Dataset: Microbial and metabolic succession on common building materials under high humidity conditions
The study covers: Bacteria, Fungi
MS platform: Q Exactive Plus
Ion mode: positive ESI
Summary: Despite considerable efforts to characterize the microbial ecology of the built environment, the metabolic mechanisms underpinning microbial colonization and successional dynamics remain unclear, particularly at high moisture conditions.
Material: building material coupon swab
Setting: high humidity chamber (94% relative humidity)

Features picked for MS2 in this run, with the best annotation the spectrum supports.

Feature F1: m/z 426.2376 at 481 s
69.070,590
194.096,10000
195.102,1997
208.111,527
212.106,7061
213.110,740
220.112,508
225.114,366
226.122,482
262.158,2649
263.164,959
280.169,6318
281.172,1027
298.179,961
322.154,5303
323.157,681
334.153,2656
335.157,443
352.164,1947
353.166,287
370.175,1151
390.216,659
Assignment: Ion C24H32N3O4+, likely [M+H]+ of C24H31N3O4; structure open. Estimated probability 0.98.
Peak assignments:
- m/z 390.216 C24H28N3O2+ (loss of 2 H2O)
- m/z 370.175 C20H24N3O4+ (loss of C4H8)
- m/z 352.164 C20H22N3O3+ (loss of C4H10O)
- m/z 322.154 C19H20N3O2+
- m/z 298.179 C19H24NO2+
- m/z 280.169 C19H22NO+
- m/z 262.158 C19H20N+
- m/z 226.122 C15H16NO+
- m/z 220.112 C16H14N+
- m/z 212.106 C14H14NO+
- m/z 208.111 C15H14N+
- m/z 194.096 C14H12N+
- m/z 69.070 C5H9+

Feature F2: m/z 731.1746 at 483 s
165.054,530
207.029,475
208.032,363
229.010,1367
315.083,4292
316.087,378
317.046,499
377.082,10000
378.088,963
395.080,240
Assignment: No annotation.

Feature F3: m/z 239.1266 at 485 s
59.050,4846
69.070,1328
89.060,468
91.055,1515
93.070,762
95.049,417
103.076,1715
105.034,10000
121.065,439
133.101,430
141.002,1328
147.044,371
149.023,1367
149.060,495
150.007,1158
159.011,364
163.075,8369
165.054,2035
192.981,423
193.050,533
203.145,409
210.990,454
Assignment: Ion C13H19O4+, likely [M+H]+ of C13H18O4; structure open. Estimated probability 0.95.
Possible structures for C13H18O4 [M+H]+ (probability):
- 14% 2-[2-(2-methoxyethoxy)ethoxy]-1-phenylethanone, COCCOCCOCC(=O)c1ccccc1
- 9% 1-(2-hydroxypropoxy)propan-2-yl benzoate, CC(O)COCC(C)OC(=O)c1ccccc1
- 77% something else
Peak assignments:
- m/z 165.054 C9H9O3+ (loss of C4H10O)
- m/z 163.075 C10H11O2+ (loss of C3H8O2)
- m/z 149.060 C9H9O2+ (loss of C4H10O2)
- m/z 133.101 C10H13+
- m/z 121.065 C8H9O+
- m/z 105.034 C7H5O+
- m/z 103.076 C5H11O2+
- m/z 95.049 C6H7O+
- m/z 93.070 C7H9+
- m/z 91.055 C7H7+
- m/z 89.060 C4H9O2+
- m/z 69.070 C5H9+
- m/z 59.050 C3H7O+

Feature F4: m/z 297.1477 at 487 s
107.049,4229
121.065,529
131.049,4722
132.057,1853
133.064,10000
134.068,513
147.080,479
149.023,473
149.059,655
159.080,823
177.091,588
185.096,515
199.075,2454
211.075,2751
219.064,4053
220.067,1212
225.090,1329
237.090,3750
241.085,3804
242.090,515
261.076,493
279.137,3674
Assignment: Ion formula C19H21O3+; adduct and structure open. Estimated probability 1.00.
Peak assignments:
- m/z 279.137 C19H19O2+ (loss of H2O)
- m/z 241.085 C15H13O3+ (loss of C4H8)
- m/z 237.090 C16H13O2+ (loss of C3H8O)
- m/z 225.090 C15H13O2+ (loss of C4H8O)
- m/z 211.075 C14H11O2+ (loss of C5H10O)
- m/z 199.075 C13H11O2+ (loss of C6H10O)
- m/z 185.096 C13H13O+
- m/z 177.091 C11H13O2+
- m/z 159.080 C11H11O+
- m/z 149.059 C9H9O2+
- m/z 149.023 C8H5O3+
- m/z 147.080 C10H11O+
- m/z 133.064 C9H9O+
- m/z 132.057 C9H8O+•
- m/z 131.049 C9H7O+
- m/z 121.065 C8H9O+
- m/z 107.049 C7H7O+

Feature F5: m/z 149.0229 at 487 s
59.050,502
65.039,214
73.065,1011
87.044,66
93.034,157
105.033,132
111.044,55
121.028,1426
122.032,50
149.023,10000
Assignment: Ion formula C8H5O3+; adduct and structure open. Estimated probability 1.00.
Peak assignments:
- m/z 149.023 precursor
- m/z 121.028 C7H5O2+ (loss of CO)
- m/z 105.033 C7H5O+ (loss of CO2)
- m/z 93.034 C6H5O+ (loss of C2O2)
- m/z 65.039 C5H5+ (loss of C3O3)

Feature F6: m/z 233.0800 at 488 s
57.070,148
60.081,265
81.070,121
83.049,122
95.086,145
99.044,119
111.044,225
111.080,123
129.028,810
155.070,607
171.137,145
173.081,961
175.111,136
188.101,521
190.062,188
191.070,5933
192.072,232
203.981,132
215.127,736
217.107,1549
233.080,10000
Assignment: Ion C13H13O4+, likely [M+H]+ of C13H12O4; structure open. Estimated probability 0.91.
Possible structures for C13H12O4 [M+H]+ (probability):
- 8% Cassiachromone, CC(=O)Cc1cc(O)cc2oc(C)cc(=O)c12
- 4% Aloesone, CC(=O)Cc1cc(=O)c2c(C)cc(O)cc2o1
- 88% something else
Peak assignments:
- m/z 233.080 precursor
- m/z 191.070 C11H11O3+ (loss of C2H2O)

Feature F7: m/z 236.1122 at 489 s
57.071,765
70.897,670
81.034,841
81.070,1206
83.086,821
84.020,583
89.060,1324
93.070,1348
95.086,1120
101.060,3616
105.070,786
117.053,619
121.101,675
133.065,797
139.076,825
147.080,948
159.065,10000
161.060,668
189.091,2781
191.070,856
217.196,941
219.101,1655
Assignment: Ion C9H18NO6+, likely [M+NH4]+ of C9H14O6; structure open. Estimated probability 0.94.
Possible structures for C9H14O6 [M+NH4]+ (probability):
- 34% 1,1-diacetyloxypropan-2-yl acetate, CC(=O)OC(C)C(OC(C)=O)OC(C)=O
- 19% triacetin, CC(=O)OCC(COC(C)=O)OC(C)=O
- 4% 3,3-diacetyloxypropyl acetate, CC(=O)OCCC(OC(C)=O)OC(C)=O
- 43% something else
Peak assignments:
- m/z 159.065 C7H11O4+ (loss of C2H7NO2)
- m/z 139.076 C8H11O2+ (loss of CH7NO4)
- m/z 105.070 C8H9+
- m/z 101.060 C5H9O2+
- m/z 95.086 C7H11+
- m/z 93.070 C7H9+
- m/z 89.060 C4H9O2+
- m/z 83.086 C6H11+
- m/z 81.070 C6H9+
- m/z 81.034 C5H5O+
- m/z 57.071 C4H9+

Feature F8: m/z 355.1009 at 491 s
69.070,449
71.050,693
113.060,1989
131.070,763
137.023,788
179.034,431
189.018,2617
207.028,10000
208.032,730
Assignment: Ion C16H19O9+, likely [M+H]+ of C16H18O9; structure open. Estimated probability 0.96.
Peak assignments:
- m/z 207.028 C10H7O5+
- m/z 179.034 C9H7O4+
- m/z 137.023 C7H5O3+
- m/z 131.070 C6H11O3+
- m/z 113.060 C6H9O2+
- m/z 71.050 C4H7O+
- m/z 69.070 C5H9+

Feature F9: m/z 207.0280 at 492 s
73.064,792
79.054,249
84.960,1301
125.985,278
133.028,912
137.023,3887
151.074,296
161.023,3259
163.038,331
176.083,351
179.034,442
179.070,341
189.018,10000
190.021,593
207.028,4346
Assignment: Ion formula C10H7O5+; adduct and structure open. Estimated probability 1.00.
Peak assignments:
- m/z 207.028 precursor
- m/z 179.034 C9H7O4+ (loss of CO)
- m/z 161.023 C9H5O3+ (loss of CH2O2)
- m/z 137.023 C7H5O3+ (loss of C3H2O2)
- m/z 133.028 C8H5O2+ (loss of C2H2O3)

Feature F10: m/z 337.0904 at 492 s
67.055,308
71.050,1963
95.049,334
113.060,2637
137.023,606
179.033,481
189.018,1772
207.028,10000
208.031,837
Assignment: Best ion formula, uncertain: C16H17O8+. Estimated probability 0.66.
Peak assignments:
- m/z 207.028 C10H7O5+
- m/z 179.033 C9H7O4+
- m/z 137.023 C7H5O3+
- m/z 113.060 C6H9O2+
- m/z 71.050 C4H7O+

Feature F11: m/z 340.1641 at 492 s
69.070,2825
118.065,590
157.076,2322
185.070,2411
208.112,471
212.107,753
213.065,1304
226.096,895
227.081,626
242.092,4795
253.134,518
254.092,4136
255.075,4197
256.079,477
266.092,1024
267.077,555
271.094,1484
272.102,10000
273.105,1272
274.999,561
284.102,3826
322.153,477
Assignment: Ion formula C19H22N3O3+; adduct and structure open. Estimated probability 0.99.
Peak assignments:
- m/z 322.153 C19H20N3O2+ (loss of H2O)
- m/z 284.102 C15H14N3O3+ (loss of C4H8)
- m/z 272.102 C14H14N3O3+ (loss of C5H8)
- m/z 271.094 C14H13N3O3+•
- m/z 267.077 C15H11N2O3+ (loss of C4H11N)
- m/z 266.092 C15H12N3O2+ (loss of C4H10O)
- m/z 255.075 C14H11N2O3+ (loss of C5H11N)
- m/z 254.092 C14H12N3O2+ (loss of C5H10O)
- m/z 253.134 C16H17N2O+ (loss of C3H5NO2)
- m/z 242.092 C13H12N3O2+ (loss of C6H10O)
- m/z 227.081 C13H11N2O2+
- m/z 226.096 C13H12N3O+
- m/z 213.065 C12H9N2O2+
- m/z 212.107 C14H14NO+
- m/z 208.112 C15H14N+
- m/z 185.070 C11H9N2O+
- m/z 157.076 C10H9N2+
- m/z 118.065 C8H8N+
- m/z 69.070 C5H9+

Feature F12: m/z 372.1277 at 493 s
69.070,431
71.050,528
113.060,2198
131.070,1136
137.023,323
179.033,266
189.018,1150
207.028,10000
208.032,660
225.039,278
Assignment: Ion formula C16H22NO9+; adduct and structure open. Estimated probability 1.00.
Peak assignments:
- m/z 207.028 C10H7O5+
- m/z 131.070 C6H11O3+
- m/z 113.060 C6H9O2+
- m/z 71.050 C4H7O+
- m/z 69.070 C5H9+

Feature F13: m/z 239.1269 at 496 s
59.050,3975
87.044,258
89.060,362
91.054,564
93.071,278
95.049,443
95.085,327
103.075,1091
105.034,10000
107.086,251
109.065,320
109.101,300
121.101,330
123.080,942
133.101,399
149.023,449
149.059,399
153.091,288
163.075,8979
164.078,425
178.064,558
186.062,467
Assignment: Ion C13H19O4+, likely [M+H]+ of C13H18O4; structure open. Estimated probability 0.97.
Possible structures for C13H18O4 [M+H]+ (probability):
- 14% 2-[2-(2-methoxyethoxy)ethoxy]-1-phenylethanone, COCCOCCOCC(=O)c1ccccc1
- 9% 1-(2-hydroxypropoxy)propan-2-yl benzoate, CC(O)COCC(C)OC(=O)c1ccccc1
- 77% something else
Peak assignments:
- m/z 163.075 C10H11O2+ (loss of C3H8O2)
- m/z 123.080 C8H11O+
- m/z 105.034 C7H5O+
- m/z 103.075 C5H11O2+
- m/z 95.049 C6H7O+
- m/z 91.054 C7H7+
- m/z 59.050 C3H7O+

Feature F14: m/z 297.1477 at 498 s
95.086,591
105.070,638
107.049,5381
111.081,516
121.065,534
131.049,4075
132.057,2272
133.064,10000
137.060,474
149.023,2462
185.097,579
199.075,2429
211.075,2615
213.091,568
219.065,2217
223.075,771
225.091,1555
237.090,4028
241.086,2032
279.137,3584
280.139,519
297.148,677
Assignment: Ion formula C19H21O3+; adduct and structure open. Estimated probability 1.00.
Peak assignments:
- m/z 297.148 precursor
- m/z 279.137 C19H19O2+ (loss of H2O)
- m/z 241.086 C15H13O3+ (loss of C4H8)
- m/z 237.090 C16H13O2+ (loss of C3H8O)
- m/z 225.091 C15H13O2+ (loss of C4H8O)
- m/z 223.075 C15H11O2+ (loss of C4H10O)
- m/z 213.091 C14H13O2+ (loss of C5H8O)
- m/z 211.075 C14H11O2+ (loss of C5H10O)
- m/z 199.075 C13H11O2+ (loss of C6H10O)
- m/z 185.097 C13H13O+
- m/z 149.023 C8H5O3+
- m/z 137.060 C8H9O2+
- m/z 133.064 C9H9O+
- m/z 132.057 C9H8O+•
- m/z 131.049 C9H7O+
- m/z 121.065 C8H9O+
- m/z 111.081 C7H11O+
- m/z 107.049 C7H7O+
- m/z 105.070 C8H9+
- m/z 95.086 C7H11+

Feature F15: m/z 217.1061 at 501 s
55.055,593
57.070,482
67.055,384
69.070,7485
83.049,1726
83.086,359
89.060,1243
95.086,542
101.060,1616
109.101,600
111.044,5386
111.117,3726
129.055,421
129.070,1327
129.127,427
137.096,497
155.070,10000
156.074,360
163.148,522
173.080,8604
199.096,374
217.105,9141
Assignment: No confident match or formula.

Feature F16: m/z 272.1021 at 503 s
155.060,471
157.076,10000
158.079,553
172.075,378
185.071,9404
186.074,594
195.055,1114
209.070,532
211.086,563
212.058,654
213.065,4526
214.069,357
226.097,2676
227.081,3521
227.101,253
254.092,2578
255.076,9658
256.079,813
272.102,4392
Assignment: Ion formula C14H14N3O3+; adduct and structure open. Estimated probability 0.99.
Peak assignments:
- m/z 272.102 precursor
- m/z 255.076 C14H11N2O3+ (loss of NH3)
- m/z 254.092 C14H12N3O2+ (loss of H2O)
- m/z 227.081 C13H11N2O2+ (loss of CH3NO)
- m/z 226.097 C13H12N3O+ (loss of CH2O2)
- m/z 213.065 C12H9N2O2+ (loss of C2H5NO)
- m/z 211.086 C13H11N2O+ (loss of CH3NO2)
- m/z 209.070 C13H9N2O+ (loss of CH5NO2)
- m/z 195.055 C12H7N2O+ (loss of C2H7NO2)
- m/z 185.071 C11H9N2O+ (loss of C3H5NO2)
- m/z 157.076 C10H9N2+
- m/z 155.060 C10H7N2+

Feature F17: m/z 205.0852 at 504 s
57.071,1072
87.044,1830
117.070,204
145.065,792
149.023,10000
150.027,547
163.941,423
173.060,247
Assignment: Ion formula C12H13O3+; adduct and structure open. Possibly formed in the source. Estimated probability 1.00.
Peak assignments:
- m/z 149.023 C8H5O3+ (loss of C4H8)
- m/z 145.065 C10H9O+ (loss of C2H4O2)
- m/z 87.044 C4H7O2+
- m/z 57.071 C4H9+

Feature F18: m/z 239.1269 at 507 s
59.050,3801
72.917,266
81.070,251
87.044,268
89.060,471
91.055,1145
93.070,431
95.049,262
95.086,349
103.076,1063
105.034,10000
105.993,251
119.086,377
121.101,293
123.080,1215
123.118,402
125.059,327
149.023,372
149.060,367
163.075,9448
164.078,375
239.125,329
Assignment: Ion C13H19O4+, likely [M+H]+ of C13H18O4; structure open. Estimated probability 0.98.
Possible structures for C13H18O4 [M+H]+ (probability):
- 14% 2-[2-(2-methoxyethoxy)ethoxy]-1-phenylethanone, COCCOCCOCC(=O)c1ccccc1
- 9% 1-(2-hydroxypropoxy)propan-2-yl benzoate, CC(O)COCC(C)OC(=O)c1ccccc1
- 77% something else
Peak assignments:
- m/z 239.125 precursor
- m/z 163.075 C10H11O2+ (loss of C3H8O2)
- m/z 123.118 C9H15+
- m/z 123.080 C8H11O+
- m/z 105.034 C7H5O+
- m/z 103.076 C5H11O2+
- m/z 93.070 C7H9+
- m/z 91.055 C7H7+
- m/z 89.060 C4H9O2+
- m/z 59.050 C3H7O+

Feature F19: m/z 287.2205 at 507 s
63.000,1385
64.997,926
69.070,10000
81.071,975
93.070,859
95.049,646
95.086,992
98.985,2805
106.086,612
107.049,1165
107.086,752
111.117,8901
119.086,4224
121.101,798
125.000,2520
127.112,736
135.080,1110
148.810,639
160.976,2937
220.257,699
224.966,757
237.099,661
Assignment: Best structure, with high confidence: 2,2,4-Trimethyl-1,3-pentadienol diisobutyrate, CC(C)C(=O)OCC(C)(C)C(OC(=O)C(C)C)C(C)C (C16H30O4, [M+H]+). Estimated probability 0.91.
Possible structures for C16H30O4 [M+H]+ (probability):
- 91% 2,2,4-Trimethyl-1,3-pentadienol diisobutyrate, CC(C)C(=O)OCC(C)(C)C(OC(=O)C(C)C)C(C)C
- 9% something else
Peak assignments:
- m/z 135.080 C9H11O+
- m/z 127.112 C8H15O+
- m/z 121.101 C9H13+
- m/z 119.086 C9H11+
- m/z 111.117 C8H15+
- m/z 107.086 C8H11+
- m/z 107.049 C7H7O+
- m/z 95.086 C7H11+
- m/z 95.049 C6H7O+
- m/z 93.070 C7H9+
- m/z 81.071 C6H9+
- m/z 69.070 C5H9+

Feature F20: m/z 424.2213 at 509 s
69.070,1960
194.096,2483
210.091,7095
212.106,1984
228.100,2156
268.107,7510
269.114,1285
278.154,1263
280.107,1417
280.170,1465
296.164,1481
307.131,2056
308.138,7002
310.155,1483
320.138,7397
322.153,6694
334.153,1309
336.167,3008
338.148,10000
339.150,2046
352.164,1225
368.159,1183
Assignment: Ion C24H30N3O4+, likely [M+H]+ of C24H29N3O4; structure open. Estimated probability 0.97.
Peak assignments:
- m/z 368.159 C20H22N3O4+ (loss of C4H8)
- m/z 352.164 C20H22N3O3+ (loss of C4H8O)
- m/z 338.148 C19H20N3O3+ (loss of C5H10O)
- m/z 320.138 C19H18N3O2+
- m/z 310.155 C18H20N3O2+
- m/z 308.138 C18H18N3O2+
- m/z 307.131 C18H17N3O2+•
- m/z 296.164 C19H22NO2+
- m/z 280.170 C19H22NO+
- m/z 280.107 C16H14N3O2+
- m/z 278.154 C19H20NO+
- m/z 268.107 C15H14N3O2+
- m/z 212.106 C14H14NO+
- m/z 210.091 C14H12NO+
- m/z 194.096 C14H12N+
- m/z 69.070 C5H9+

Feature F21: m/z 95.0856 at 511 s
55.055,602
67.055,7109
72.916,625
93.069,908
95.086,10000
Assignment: Ion formula C7H11+; adduct and structure open. Possibly formed in the source. Estimated probability 0.99.
Peak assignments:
- m/z 95.086 precursor
- m/z 67.055 C5H7+ (loss of C2H4)
- m/z 55.055 C4H7+ (loss of C3H4)

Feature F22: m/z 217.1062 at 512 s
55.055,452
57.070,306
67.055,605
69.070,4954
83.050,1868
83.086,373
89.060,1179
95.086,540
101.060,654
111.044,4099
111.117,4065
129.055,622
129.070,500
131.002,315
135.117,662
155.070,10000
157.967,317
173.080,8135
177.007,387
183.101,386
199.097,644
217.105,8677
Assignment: Unassigned.

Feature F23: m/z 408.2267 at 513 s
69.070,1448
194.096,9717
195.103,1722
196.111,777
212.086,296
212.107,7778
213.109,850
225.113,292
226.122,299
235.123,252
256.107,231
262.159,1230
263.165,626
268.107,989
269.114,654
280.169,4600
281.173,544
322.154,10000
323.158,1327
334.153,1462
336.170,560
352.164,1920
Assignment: Ion C24H30N3O3+, likely [M+H]+ of C24H29N3O3; structure open. Estimated probability 0.99.
Peak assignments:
- m/z 352.164 C20H22N3O3+ (loss of C4H8)
- m/z 336.170 C20H22N3O2+ (loss of C4H8O)
- m/z 334.153 C20H20N3O2+ (loss of C4H10O)
- m/z 322.154 C19H20N3O2+ (loss of C5H10O)
- m/z 280.169 C19H22NO+
- m/z 268.107 C15H14N3O2+
- m/z 263.165 C16H23O3+
- m/z 262.159 C19H20N+
- m/z 212.107 C14H14NO+
- m/z 196.111 C14H14N+
- m/z 195.103 C14H13N+•
- m/z 194.096 C14H12N+
- m/z 69.070 C5H9+

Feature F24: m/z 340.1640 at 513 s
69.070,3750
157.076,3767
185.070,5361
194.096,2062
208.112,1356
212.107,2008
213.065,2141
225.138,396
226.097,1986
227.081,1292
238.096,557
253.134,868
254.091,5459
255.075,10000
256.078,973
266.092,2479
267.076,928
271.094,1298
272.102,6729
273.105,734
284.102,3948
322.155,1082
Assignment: Ion formula C19H22N3O3+; adduct and structure open. Estimated probability 0.96.
Peak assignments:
- m/z 322.155 C19H20N3O2+ (loss of H2O)
- m/z 284.102 C15H14N3O3+ (loss of C4H8)
- m/z 272.102 C14H14N3O3+ (loss of C5H8)
- m/z 271.094 C14H13N3O3+•
- m/z 267.076 C15H11N2O3+ (loss of C4H11N)
- m/z 266.092 C15H12N3O2+ (loss of C4H10O)
- m/z 255.075 C14H11N2O3+ (loss of C5H11N)
- m/z 254.091 C14H12N3O2+ (loss of C5H10O)
- m/z 253.134 C16H17N2O+ (loss of C3H5NO2)
- m/z 238.096 C14H12N3O+
- m/z 227.081 C13H11N2O2+
- m/z 226.097 C13H12N3O+
- m/z 213.065 C12H9N2O2+
- m/z 212.107 C14H14NO+
- m/z 208.112 C15H14N+
- m/z 194.096 C14H12N+
- m/z 185.070 C11H9N2O+
- m/z 157.076 C10H9N2+
- m/z 69.070 C5H9+

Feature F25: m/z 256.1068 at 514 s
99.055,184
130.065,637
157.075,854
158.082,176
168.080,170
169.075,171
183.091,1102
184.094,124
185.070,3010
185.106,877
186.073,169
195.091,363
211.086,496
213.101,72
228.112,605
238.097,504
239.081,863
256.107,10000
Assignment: Ion formula C14H14N3O2+; adduct and structure open. Estimated probability 1.00.
Peak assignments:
- m/z 256.107 precursor
- m/z 239.081 C14H11N2O2+ (loss of NH3)
- m/z 238.097 C14H12N3O+ (loss of H2O)
- m/z 228.112 C13H14N3O+ (loss of CO)
- m/z 211.086 C13H11N2O+ (loss of CH3NO)
- m/z 195.091 C13H11N2+ (loss of CH3NO2)
- m/z 185.106 C12H13N2+ (loss of C2HNO2)
- m/z 185.070 C11H9N2O+ (loss of C3H5NO)
- m/z 183.091 C12H11N2+ (loss of C2H3NO2)
- m/z 169.075 C11H9N2+ (loss of C3H5NO2)
- m/z 168.080 C12H10N+ (loss of C2H4N2O2)
- m/z 157.075 C10H9N2+ (loss of C4H5NO2)
- m/z 130.065 C9H8N+
- m/z 99.055 C4H7N2O+
